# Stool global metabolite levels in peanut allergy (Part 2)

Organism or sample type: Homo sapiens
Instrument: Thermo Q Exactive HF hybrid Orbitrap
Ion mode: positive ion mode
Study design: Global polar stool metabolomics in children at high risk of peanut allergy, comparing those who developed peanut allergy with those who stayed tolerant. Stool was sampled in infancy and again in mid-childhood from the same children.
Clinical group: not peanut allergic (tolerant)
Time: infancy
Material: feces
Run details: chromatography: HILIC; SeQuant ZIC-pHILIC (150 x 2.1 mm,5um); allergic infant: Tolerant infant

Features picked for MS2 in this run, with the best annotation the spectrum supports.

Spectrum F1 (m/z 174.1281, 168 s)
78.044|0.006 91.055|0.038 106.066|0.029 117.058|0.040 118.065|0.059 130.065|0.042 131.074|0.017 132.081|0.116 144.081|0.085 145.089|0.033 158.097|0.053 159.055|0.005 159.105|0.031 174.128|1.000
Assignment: Level 2: 2,2,4-Trimethyl-1,2-dihydroquinoline | C12H15N | [M+H]+ | CC1=CC(C)(C)Nc2ccccc21. Compound class: Organoheterocyclic compounds / Quinolines and derivatives.
Peak assignments: m/z 174.128 C12H16N+ (precursor); m/z 159.105 C11H13N+•; m/z 158.097 C11H12N+ (CH4 lost); m/z 145.089 C10H11N+•; m/z 144.081 C10H10N+ (C2H6 lost); m/z 132.081 C9H10N+ (C3H6 lost); m/z 131.074 C9H9N+•; m/z 130.065 C9H8N+ (C3H8 lost); m/z 118.065 C8H8N+ (C4H8 lost); m/z 117.058 C8H7N+•; m/z 106.066 C7H8N+ (C5H8 lost); m/z 91.055 C7H7+ (C5H9N lost)

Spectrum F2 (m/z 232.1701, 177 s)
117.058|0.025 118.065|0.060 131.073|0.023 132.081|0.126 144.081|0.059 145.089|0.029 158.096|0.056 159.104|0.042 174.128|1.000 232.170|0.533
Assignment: C15H22NO+; most likely C15H21NO as [M+H]+. No structure assigned.
Peak assignments: m/z 232.170 C15H22NO+ (precursor); m/z 174.128 C12H16N+ (C3H6O lost); m/z 158.096 C11H12N+ (C4H10O lost); m/z 144.081 C10H10N+ (C5H12O lost); m/z 132.081 C9H10N+ (C6H12O lost); m/z 118.065 C8H8N+ (C7H14O lost)

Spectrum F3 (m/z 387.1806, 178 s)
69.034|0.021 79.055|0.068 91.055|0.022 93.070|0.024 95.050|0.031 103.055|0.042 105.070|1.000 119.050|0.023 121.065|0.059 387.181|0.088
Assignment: C22H27O6+; most likely C22H26O6 as [M+H]+. No structure assigned.
Peak assignments: m/z 387.181 C22H27O6+ (precursor); m/z 121.065 C8H9O+; m/z 105.070 C8H9+; m/z 103.055 C8H7+; m/z 79.055 C6H7+
Candidates for C22H26O6 [M+H]+, with the chance of each: 0.51 Cc1ccc(C2OC3COC(c4ccc(C)cc4)OC3C(C(O)CO)O2)cc1; 0.05 Cc1ccc(C2OCC(C3OC(c4ccc(C)cc4)OC3C(O)CO)O2)cc1; 0.04 Cc1ccc(C2OCC(C(O)C(O)C3COC(c4ccc(C)cc4)O3)O2)cc1; 0.40 not listed

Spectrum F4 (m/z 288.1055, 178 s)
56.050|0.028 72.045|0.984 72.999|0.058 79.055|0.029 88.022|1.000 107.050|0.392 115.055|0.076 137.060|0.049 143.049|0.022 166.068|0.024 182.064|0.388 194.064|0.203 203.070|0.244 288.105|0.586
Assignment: C16H18NO2S+; most likely C16H17NO2S as [M+H]+. No structure assigned. Likely class: Benzene and substituted derivatives.
Peak assignments: m/z 288.105 C16H18NO2S+ (precursor); m/z 194.064 C10H12NOS+ (C6H6O lost); m/z 182.064 C9H12NOS+ (C7H6O lost); m/z 137.060 C8H9O2+ (C8H9NS lost); m/z 115.055 C9H7+ (C7H11NO2S lost); m/z 107.050 C7H7O+ (C9H11NOS lost); m/z 88.022 C3H6NS+; m/z 72.045 C3H6NO+
Candidates for C16H17NO2S [M+H]+, with the chance of each: 0.20 CN(C)C(=S)Oc1ccc(Cc2ccccc2O)cc1 (in silico); 0.80 not listed

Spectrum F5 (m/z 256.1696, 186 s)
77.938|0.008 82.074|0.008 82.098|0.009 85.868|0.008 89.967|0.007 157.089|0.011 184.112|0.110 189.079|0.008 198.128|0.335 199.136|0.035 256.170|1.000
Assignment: Ion formula C17H22NO+; adduct and structure open.
Peak assignments: m/z 256.170 C17H22NO+ (precursor); m/z 199.136 C14H17N+•; m/z 198.128 C14H16N+ (C3H6O lost); m/z 184.112 C13H14N+ (C4H8O lost)

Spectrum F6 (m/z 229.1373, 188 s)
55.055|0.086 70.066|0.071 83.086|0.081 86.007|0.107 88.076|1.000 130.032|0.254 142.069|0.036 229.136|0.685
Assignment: Ion formula C11H21N2OS+; adduct and structure open. Likely class: Oxazinanes.
Peak assignments: m/z 229.136 C11H21N2OS+ (precursor); m/z 130.032 C5H8NOS+ (C6H13N lost); m/z 88.076 C4H10NO+ (C7H11NS lost); m/z 86.007 C3H4NS+ (C8H17NO lost); m/z 83.086 C6H11+ (C5H10N2OS lost); m/z 70.066 C4H8N+ (C7H13NOS lost); m/z 55.055 C4H7+ (C7H14N2OS lost)

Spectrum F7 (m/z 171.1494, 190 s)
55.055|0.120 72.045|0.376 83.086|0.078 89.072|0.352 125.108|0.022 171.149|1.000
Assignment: C9H19N2O+; most likely C9H18N2O as [M+H]+. No structure assigned.
Peak assignments: m/z 171.149 C9H19N2O+ (precursor); m/z 125.108 C7H13N2+ (C2H6O lost); m/z 89.072 C3H9N2O+ (C6H10 lost); m/z 83.086 C6H11+ (C3H8N2O lost); m/z 72.045 C3H6NO+ (C6H13N lost); m/z 55.055 C4H7+ (C5H12N2O lost)
Candidates for C9H18N2O [M+H]+, with the chance of each: 0.28 3-Cyclohexyl-1,1-dimethylurea, CN(C)C(=O)NC1CCCCC1; 0.72 not listed

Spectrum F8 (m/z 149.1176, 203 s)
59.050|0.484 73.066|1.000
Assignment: C7H17O3+; most likely C7H16O3 as [M+H]+. No structure assigned. Likely class: Organooxygen compounds.
Peak assignments: m/z 73.066 C4H9O+ (C3H8O2 lost); m/z 59.050 C3H7O+ (C4H10O2 lost)
Candidates for C7H16O3 [M+H]+, with the chance of each: 0.21 1-(1-methoxypropan-2-yloxy)propan-2-ol, COCC(C)OCC(C)O; 0.03 2-(2-methoxypropoxy)propan-1-ol, COC(C)COC(C)CO; 0.76 not listed

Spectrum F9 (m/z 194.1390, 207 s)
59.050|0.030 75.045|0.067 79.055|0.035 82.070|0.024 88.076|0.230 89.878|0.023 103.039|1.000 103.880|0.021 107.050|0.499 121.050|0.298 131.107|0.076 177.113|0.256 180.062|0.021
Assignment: Ion formula probably C8H20NO4+.
Peak assignments: m/z 177.113 C8H17O4+ (NH3 lost); m/z 131.107 C7H15O2+ (CH5NO2 lost); m/z 121.050 C4H9O4+ (C4H11N lost); m/z 103.039 C4H7O3+ (C4H13NO lost); m/z 88.076 C4H10NO+ (C4H10O3 lost); m/z 75.045 C3H7O2+ (C5H13NO2 lost)

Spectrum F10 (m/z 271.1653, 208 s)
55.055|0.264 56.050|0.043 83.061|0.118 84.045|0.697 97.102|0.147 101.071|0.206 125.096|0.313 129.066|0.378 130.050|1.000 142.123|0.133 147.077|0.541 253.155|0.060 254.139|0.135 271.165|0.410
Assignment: Ion formula C13H23N2O4+; adduct and structure open. Likely class: Carboxylic acids and derivatives.
Peak assignments: m/z 271.165 C13H23N2O4+ (precursor); m/z 254.139 C13H20NO4+ (NH3 lost); m/z 253.155 C13H21N2O3+ (H2O lost); m/z 147.077 C5H11N2O3+ (C8H12O lost); m/z 142.123 C8H16NO+ (C5H7NO3 lost); m/z 130.050 C5H8NO3+ (C8H15NO lost); m/z 129.066 C5H9N2O2+ (C8H14O2 lost); m/z 125.096 C8H13O+ (C5H10N2O3 lost); m/z 101.071 C4H9N2O+ (C9H14O3 lost); m/z 97.102 C7H13+ (C6H10N2O4 lost); m/z 84.045 C4H6NO+ (C9H17NO3 lost); m/z 83.061 C4H7N2+ (C9H16O4 lost); m/z 56.050 C3H6N+; m/z 55.055 C4H7+

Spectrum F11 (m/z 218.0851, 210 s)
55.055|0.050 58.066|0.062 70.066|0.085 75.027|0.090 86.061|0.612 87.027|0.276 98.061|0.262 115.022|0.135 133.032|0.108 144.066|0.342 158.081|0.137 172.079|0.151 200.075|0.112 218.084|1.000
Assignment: Ion formula probably C9H16NO3S+.
Peak assignments: m/z 218.084 C9H16NO3S+ (precursor); m/z 200.075 C9H14NO2S+ (H2O lost); m/z 172.079 C8H14NOS+ (CH2O2 lost); m/z 158.081 C7H12NO3+ (C2H4S lost); m/z 144.066 C6H10NO3+ (C3H6S lost); m/z 133.032 C5H9O2S+ (C4H7NO lost); m/z 115.022 C5H7OS+ (C4H9NO2 lost); m/z 98.061 C5H8NO+ (C4H8O2S lost); m/z 87.027 C4H7S+ (C5H9NO3 lost); m/z 86.061 C4H8NO+ (C5H8O2S lost); m/z 75.027 C3H7S+ (C6H9NO3 lost); m/z 70.066 C4H8N+ (C5H8O3S lost); m/z 58.066 C3H8N+ (C6H8O3S lost); m/z 55.055 C4H7+ (C5H9NO3S lost)

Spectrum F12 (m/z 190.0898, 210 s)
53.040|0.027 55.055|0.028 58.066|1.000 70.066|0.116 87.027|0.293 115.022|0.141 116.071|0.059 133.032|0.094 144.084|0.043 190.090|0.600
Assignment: C8H16NO2S+; most likely C8H15NO2S as [M+H]+. No structure assigned. Likely class: Carboxylic acids and derivatives.
Peak assignments: m/z 190.090 C8H16NO2S+ (precursor); m/z 144.084 C7H14NS+ (CH2O2 lost); m/z 133.032 C5H9O2S+ (C3H7N lost); m/z 116.071 C5H10NO2+ (C3H6S lost); m/z 115.022 C5H7OS+ (C3H9NO lost); m/z 87.027 C4H7S+ (C4H9NO2 lost); m/z 70.066 C4H8N+ (C4H8O2S lost); m/z 58.066 C3H8N+ (C5H8O2S lost)
Candidates for C8H15NO2S [M+H]+, with the chance of each: 0.25 CC1(C)NC(C(=O)O)C(C)(C)S1; 0.22 2-ethyl-5,5-dimethyl-1,3-thiazolidine-4-carboxylic acid, CCC1NC(C(=O)O)C(C)(C)S1; 0.53 not listed

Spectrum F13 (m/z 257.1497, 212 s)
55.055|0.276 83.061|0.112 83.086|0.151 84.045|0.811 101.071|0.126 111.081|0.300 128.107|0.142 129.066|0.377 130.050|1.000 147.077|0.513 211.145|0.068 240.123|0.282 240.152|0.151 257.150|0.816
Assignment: C12H21N2O4+; most likely C12H20N2O4 as [M+H]+. No structure assigned. Likely class: Carboxylic acids and derivatives.
Peak assignments: m/z 257.150 C12H21N2O4+ (precursor); m/z 240.123 C12H18NO4+ (NH3 lost); m/z 211.145 C11H19N2O2+ (CH2O2 lost); m/z 147.077 C5H11N2O3+ (C7H10O lost); m/z 130.050 C5H8NO3+ (C7H13NO lost); m/z 129.066 C5H9N2O2+ (C7H12O2 lost); m/z 128.107 C7H14NO+ (C5H7NO3 lost); m/z 111.081 C7H11O+ (C5H10N2O3 lost); m/z 101.071 C4H9N2O+ (C8H12O3 lost); m/z 84.045 C4H6NO+ (C8H15NO3 lost); m/z 83.086 C6H11+ (C6H10N2O4 lost); m/z 83.061 C4H7N2+ (C8H14O4 lost); m/z 55.055 C4H7+
Candidates for C12H20N2O4 [M+H]+, with the chance of each: 0.17 N(2)-[(2E)-3-methylhex-2-enoyl]-glutamine, CCCC(C)=CC(=O)NC(CCC(N)=O)C(=O)O; 0.06 5-amino-2-(hept-2-enoylamino)-5-oxopentanoic acid, CCCCC=CC(=O)NC(CCC(N)=O)C(=O)O (in silico); 0.77 not listed

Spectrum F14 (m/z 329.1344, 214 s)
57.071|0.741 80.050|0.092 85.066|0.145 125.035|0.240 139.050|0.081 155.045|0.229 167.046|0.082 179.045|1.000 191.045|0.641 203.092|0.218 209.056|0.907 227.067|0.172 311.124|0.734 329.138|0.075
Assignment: C14H21N2O7+; most likely C14H20N2O7 as [M+H]+. No structure assigned.
Peak assignments: m/z 329.138 C14H21N2O7+ (precursor); m/z 311.124 C14H19N2O6+ (H2O lost); m/z 227.067 C9H11N2O5+ (C5H10O2 lost); m/z 209.056 C9H9N2O4+ (C5H12O3 lost); m/z 203.092 C9H15O5+ (C5H6N2O2 lost); m/z 179.045 C8H7N2O3+ (C6H14O4 lost); m/z 167.046 C7H7N2O3+ (C7H14O4 lost); m/z 155.045 C6H7N2O3+ (C8H14O4 lost); m/z 139.050 C6H7N2O2+ (C8H14O5 lost); m/z 125.035 C5H5N2O2+; m/z 85.066 C5H9O+; m/z 80.050 C5H6N+; m/z 57.071 C4H9+

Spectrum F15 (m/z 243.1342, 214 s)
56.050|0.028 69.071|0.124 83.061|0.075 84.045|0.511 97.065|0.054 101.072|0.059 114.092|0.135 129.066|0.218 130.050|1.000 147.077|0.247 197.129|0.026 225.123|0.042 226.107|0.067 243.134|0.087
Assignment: C11H19N2O4+; most likely C11H18N2O4 as [M+H]+. No structure assigned. Likely class: Carboxylic acids and derivatives.
Peak assignments: m/z 243.134 C11H19N2O4+ (precursor); m/z 226.107 C11H16NO4+ (NH3 lost); m/z 225.123 C11H17N2O3+ (H2O lost); m/z 147.077 C5H11N2O3+ (C6H8O lost); m/z 130.050 C5H8NO3+ (C6H11NO lost); m/z 129.066 C5H9N2O2+ (C6H10O2 lost); m/z 114.092 C6H12NO+ (C5H7NO3 lost); m/z 101.072 C4H9N2O+ (C7H10O3 lost); m/z 97.065 C6H9O+ (C5H10N2O3 lost); m/z 84.045 C4H6NO+ (C7H13NO3 lost); m/z 83.061 C4H7N2+ (C7H12O4 lost); m/z 69.071 C5H9+ (C6H10N2O4 lost)

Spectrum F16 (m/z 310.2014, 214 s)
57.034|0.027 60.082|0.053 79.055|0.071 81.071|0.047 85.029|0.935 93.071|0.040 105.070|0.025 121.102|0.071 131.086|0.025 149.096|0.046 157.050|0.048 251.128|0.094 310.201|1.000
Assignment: CAR 10:3, C17H27NO4, [M+H]+; acylcarnitine by its class-specific fragments.
Peak assignments: m/z 310.201 C17H28NO4+ (precursor); m/z 251.128 C14H19O4+ (C3H9N lost); m/z 157.050 C7H9O4+ (C10H19N lost); m/z 149.096 C10H13O+ (C7H15NO3 lost); m/z 121.102 C9H13+ (C8H15NO4 lost); m/z 93.071 C7H9+; m/z 85.029 C4H5O2+; m/z 81.071 C6H9+; m/z 79.055 C6H7+; m/z 60.082 C3H10N+

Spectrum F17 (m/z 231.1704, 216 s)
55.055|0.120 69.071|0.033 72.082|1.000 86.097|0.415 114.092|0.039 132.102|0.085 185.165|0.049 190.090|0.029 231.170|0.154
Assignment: C11H23N2O3+; most likely C11H22N2O3 as [M+H]+. No structure assigned. Likely class: Carboxylic acids and derivatives.
Peak assignments: m/z 231.170 C11H23N2O3+ (precursor); m/z 185.165 C10H21N2O+ (CH2O2 lost); m/z 132.102 C6H14NO2+ (C5H9NO lost); m/z 86.097 C5H12N+ (C6H11NO3 lost); m/z 72.082 C4H10N+ (C7H13NO3 lost); m/z 55.055 C4H7+ (C7H16N2O3 lost)
Candidates for C11H22N2O3 [M+H]+, with the chance of each: 0.08 Valylleucine, CC(C)CC(NC(=O)C(N)C(C)C)C(=O)O; 0.05 ValylIsoleucine, CCC(C)C(NC(=O)C(N)C(C)C)C(=O)O; 0.87 not listed

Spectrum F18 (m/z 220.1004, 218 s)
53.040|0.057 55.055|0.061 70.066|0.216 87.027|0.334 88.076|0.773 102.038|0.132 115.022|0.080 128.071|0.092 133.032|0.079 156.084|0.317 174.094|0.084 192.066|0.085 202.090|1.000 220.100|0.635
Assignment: C9H18NO3S+; most likely C9H17NO3S as [M+H]+. No structure assigned. Likely class: Carboxylic acids and derivatives.
Peak assignments: m/z 220.100 C9H18NO3S+ (precursor); m/z 202.090 C9H16NO2S+ (H2O lost); m/z 174.094 C8H16NOS+ (CH2O2 lost); m/z 156.084 C8H14NS+ (CH2O2 + H2O lost); m/z 133.032 C5H9O2S+ (C4H9NO lost); m/z 128.071 C6H10NO2+ (C3H8OS lost); m/z 115.022 C5H7OS+ (C4H11NO2 lost); m/z 102.038 C4H8NS+ (C5H10O3 lost); m/z 88.076 C4H10NO+ (C5H8O2S lost); m/z 87.027 C4H7S+ (C5H11NO3 lost); m/z 70.066 C4H8N+ (C5H10O3S lost); m/z 55.055 C4H7+ (C5H11NO3S lost); m/z 53.040 C4H5+ (C5H13NO3S lost)
Candidates for C9H17NO3S [M+H]+, with the chance of each: 0.10 CC(C)(O)C1NC(C(=O)O)C(C)(C)S1 (in silico); 0.90 not listed

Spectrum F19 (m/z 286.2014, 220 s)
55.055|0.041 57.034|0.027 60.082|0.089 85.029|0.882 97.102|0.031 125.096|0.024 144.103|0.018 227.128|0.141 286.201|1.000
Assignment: Ion formula C15H28NO4+; adduct and structure open. Likely class: Fatty Acyls.
Peak assignments: m/z 286.201 C15H28NO4+ (precursor); m/z 227.128 C12H19O4+ (C3H9N lost); m/z 85.029 C4H5O2+; m/z 60.082 C3H10N+; m/z 55.055 C4H7+

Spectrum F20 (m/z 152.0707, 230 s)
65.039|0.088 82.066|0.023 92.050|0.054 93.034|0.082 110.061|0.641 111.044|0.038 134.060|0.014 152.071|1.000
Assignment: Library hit: Acetaminophen; C8H9NO2; [M+H]+; CC(=O)Nc1ccc(O)cc1. The spectrum does not separate it from 2-Acetamidophenol (CC(=O)Nc1ccccc1O). Compound class: Benzenoids > Phenols.
Peak assignments: m/z 152.071 C8H10NO2+ (precursor); m/z 134.060 C8H8NO+ (H2O lost); m/z 111.044 C6H7O2+ (C2H3N lost); m/z 110.061 C6H8NO+ (C2H2O lost); m/z 93.034 C6H5O+ (C2H5NO lost); m/z 92.050 C6H6N+ (C2H4O2 lost); m/z 82.066 C5H8N+ (C3H2O2 lost); m/z 65.039 C5H5+ (C3H5NO2 lost)

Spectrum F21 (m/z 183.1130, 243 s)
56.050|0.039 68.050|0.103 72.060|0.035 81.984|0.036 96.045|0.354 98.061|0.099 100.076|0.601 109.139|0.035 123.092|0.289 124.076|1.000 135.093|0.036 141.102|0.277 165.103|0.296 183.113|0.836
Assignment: C9H15N2O2+; most likely C9H14N2O2 as [M+H]+. No structure assigned.
Peak assignments: m/z 183.113 C9H15N2O2+ (precursor); m/z 165.103 C9H13N2O+ (H2O lost); m/z 141.102 C7H13N2O+ (C2H2O lost); m/z 124.076 C7H10NO+ (C2H5NO lost); m/z 123.092 C7H11N2+ (C2H4O2 lost); m/z 100.076 C5H10NO+ (C4H5NO lost); m/z 98.061 C5H8NO+ (C4H7NO lost); m/z 96.045 C5H6NO+ (C4H9NO lost); m/z 68.050 C4H6N+ (C5H9NO2 lost)
Candidates for C9H14N2O2 [M+H]+, with the chance of each: 0.14 CC(=O)NCCCN1CC=CC1=O (in silico); 0.86 not listed

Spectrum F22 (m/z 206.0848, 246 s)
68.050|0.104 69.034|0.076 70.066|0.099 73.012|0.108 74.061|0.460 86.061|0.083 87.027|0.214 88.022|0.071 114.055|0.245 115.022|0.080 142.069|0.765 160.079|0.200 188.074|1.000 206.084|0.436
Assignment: Ion formula probably C8H16NO3S+. Likely class: Carboxylic acids and derivatives.
Peak assignments: m/z 206.084 C8H16NO3S+ (precursor); m/z 188.074 C8H14NO2S+ (H2O lost); m/z 160.079 C7H14NOS+ (CH2O2 lost); m/z 142.069 C7H12NS+ (CH2O2 + H2O lost); m/z 115.022 C5H7OS+ (C3H9NO2 lost); m/z 114.055 C5H8NO2+ (C3H8OS lost); m/z 88.022 C3H6NS+ (C5H10O3 lost); m/z 87.027 C4H7S+ (C4H9NO3 lost); m/z 86.061 C4H8NO+ (C4H8O2S lost); m/z 74.061 C3H8NO+ (C5H8O2S lost); m/z 73.012 C3H5S+ (C5H11NO3 lost); m/z 70.066 C4H8N+ (C4H8O3S lost); m/z 69.034 C4H5O+ (C4H11NO2S lost); m/z 68.050 C4H6N+ (C4H10O3S lost)

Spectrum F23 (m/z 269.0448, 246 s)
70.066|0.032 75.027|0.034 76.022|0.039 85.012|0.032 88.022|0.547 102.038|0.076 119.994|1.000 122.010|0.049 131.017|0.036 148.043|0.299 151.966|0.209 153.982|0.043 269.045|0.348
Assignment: No confident match or formula.

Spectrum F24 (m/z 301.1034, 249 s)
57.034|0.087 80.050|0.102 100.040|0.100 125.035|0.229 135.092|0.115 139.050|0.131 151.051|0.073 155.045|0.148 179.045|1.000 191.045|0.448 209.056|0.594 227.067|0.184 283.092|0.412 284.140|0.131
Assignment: C12H17N2O7+; most likely C12H16N2O7 as [M+H]+. No structure assigned.
Peak assignments: m/z 283.092 C12H15N2O6+ (H2O lost); m/z 227.067 C9H11N2O5+ (C3H6O2 lost); m/z 209.056 C9H9N2O4+ (C3H8O3 lost); m/z 191.045 C9H7N2O3+ (C3H10O4 lost); m/z 179.045 C8H7N2O3+ (C4H10O4 lost); m/z 155.045 C6H7N2O3+ (C6H10O4 lost); m/z 151.051 C7H7N2O2+ (C5H10O5 lost); m/z 139.050 C6H7N2O2+ (C6H10O5 lost); m/z 135.092 C8H11N2+ (C4H6O7 lost); m/z 125.035 C5H5N2O2+ (C7H12O5 lost); m/z 100.040 C4H6NO2+; m/z 80.050 C5H6N+; m/z 57.034 C3H5O+

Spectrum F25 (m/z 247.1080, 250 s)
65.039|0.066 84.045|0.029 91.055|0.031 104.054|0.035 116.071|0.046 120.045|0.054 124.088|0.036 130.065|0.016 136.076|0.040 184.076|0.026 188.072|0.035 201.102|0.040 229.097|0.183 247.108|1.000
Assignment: Unassigned.

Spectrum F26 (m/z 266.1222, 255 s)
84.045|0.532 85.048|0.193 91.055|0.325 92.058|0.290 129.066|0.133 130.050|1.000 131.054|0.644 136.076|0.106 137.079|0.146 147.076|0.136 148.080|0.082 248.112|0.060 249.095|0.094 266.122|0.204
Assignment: Ion formula C10H20NO7+; adduct and structure open. This ion alone may not settle the call.
Peak assignments: m/z 266.122 C10H20NO7+ (precursor); m/z 248.112 C10H18NO6+ (H2O lost); m/z 136.076 C8H10NO+ (C2H10O6 lost); m/z 130.050 C5H8NO3+ (C5H12O4 lost); m/z 91.055 C7H7+ (C3H13NO7 lost); m/z 84.045 C4H6NO+ (C6H14O6 lost)

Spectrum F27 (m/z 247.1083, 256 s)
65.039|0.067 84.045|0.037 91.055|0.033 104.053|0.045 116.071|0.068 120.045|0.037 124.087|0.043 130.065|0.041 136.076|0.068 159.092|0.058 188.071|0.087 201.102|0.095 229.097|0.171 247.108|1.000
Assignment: No confident match or formula.

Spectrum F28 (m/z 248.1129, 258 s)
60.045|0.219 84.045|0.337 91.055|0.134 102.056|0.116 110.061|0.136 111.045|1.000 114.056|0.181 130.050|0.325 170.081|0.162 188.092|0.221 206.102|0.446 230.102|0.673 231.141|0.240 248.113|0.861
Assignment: Ion formula C10H18NO6+; adduct and structure open.
Peak assignments: m/z 248.113 C10H18NO6+ (precursor); m/z 230.102 C10H16NO5+ (H2O lost); m/z 206.102 C8H16NO5+ (C2H2O lost); m/z 188.092 C8H14NO4+ (C2H4O2 lost); m/z 170.081 C8H12NO3+ (C2H6O3 lost); m/z 130.050 C5H8NO3+ (C5H10O3 lost); m/z 114.056 C5H8NO2+ (C5H10O4 lost); m/z 111.045 C6H7O2+ (C4H11NO4 lost); m/z 110.061 C6H8NO+ (C4H10O5 lost); m/z 102.056 C4H8NO2+ (C6H10O4 lost); m/z 91.055 C7H7+ (C3H11NO6 lost); m/z 84.045 C4H6NO+ (C6H12O5 lost); m/z 60.045 C2H6NO+ (C8H12O5 lost)

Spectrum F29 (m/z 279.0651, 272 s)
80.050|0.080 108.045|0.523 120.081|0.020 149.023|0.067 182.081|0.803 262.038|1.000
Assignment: C9H15N2O6S+; most likely C9H11NO6S as [M+NH4]+. No structure assigned. Likely class: Organic sulfuric acids and derivatives.
Peak assignments: m/z 262.038 C9H12NO6S+ (NH3 lost); m/z 182.081 C9H12NO3+ (H3NO3S lost); m/z 149.023 C8H5O3+ (CH10N2O3S lost); m/z 108.045 C6H6NO+ (C3H9NO5S lost); m/z 80.050 C5H6N+ (C4H9NO6S lost)
Candidates for C9H11NO6S [M+NH4]+, with the chance of each: 0.25 (4-acetamido-2-methoxyphenyl) hydrogen sulfate, COc1cc(NC(C)=O)ccc1OS(=O)(=O)O; 0.07 COc1ccc(NC(C)=O)cc1OS(=O)(=O)O (in silico); 0.68 not listed

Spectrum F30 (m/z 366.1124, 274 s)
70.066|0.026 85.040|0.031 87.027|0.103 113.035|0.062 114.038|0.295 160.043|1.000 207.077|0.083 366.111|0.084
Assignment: C16H20N3O5S+; most likely C16H19N3O5S as [M+H]+. No structure assigned. Likely class: Peptidomimetics.
Peak assignments: m/z 366.111 C16H20N3O5S+ (precursor); m/z 207.077 C10H11N2O3+ (C6H9NO2S lost); m/z 160.043 C6H10NO2S+; m/z 114.038 C5H8NS+; m/z 113.035 C4H5N2O2+; m/z 87.027 C4H7S+
Candidates for C16H19N3O5S [M+H]+, with the chance of each: 0.18 amoxicillin diketopiperazine, CC1(C)SC(C2NC(=O)C(c3ccc(O)cc3)NC2=O)NC1C(=O)O; 0.82 not listed
